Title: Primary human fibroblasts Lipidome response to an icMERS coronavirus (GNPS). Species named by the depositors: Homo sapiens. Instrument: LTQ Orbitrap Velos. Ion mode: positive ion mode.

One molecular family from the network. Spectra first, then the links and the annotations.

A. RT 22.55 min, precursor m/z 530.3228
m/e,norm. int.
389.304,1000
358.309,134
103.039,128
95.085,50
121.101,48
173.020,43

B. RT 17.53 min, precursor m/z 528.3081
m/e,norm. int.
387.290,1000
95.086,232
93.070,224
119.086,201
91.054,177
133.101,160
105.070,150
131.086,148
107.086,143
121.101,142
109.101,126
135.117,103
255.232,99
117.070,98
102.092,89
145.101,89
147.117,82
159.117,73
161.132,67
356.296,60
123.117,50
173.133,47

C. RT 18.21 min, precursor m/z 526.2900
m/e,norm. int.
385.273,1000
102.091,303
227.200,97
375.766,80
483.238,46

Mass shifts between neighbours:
A = B +H2 (2.015)
B = C +H2 (2.018)

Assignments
B: Lipid: LPE 22:5 (C27H46NO7P, [M+H]+).
A: Level 3: LPE 22:4 | C27H48NO7P | [M+H]+. Double-bond position and branching are not determined.
C: lysophosphatidylethanolamine; LPE 22:6; C27H44NO7P; [M+H]+. Double-bond position and branching are not determined.
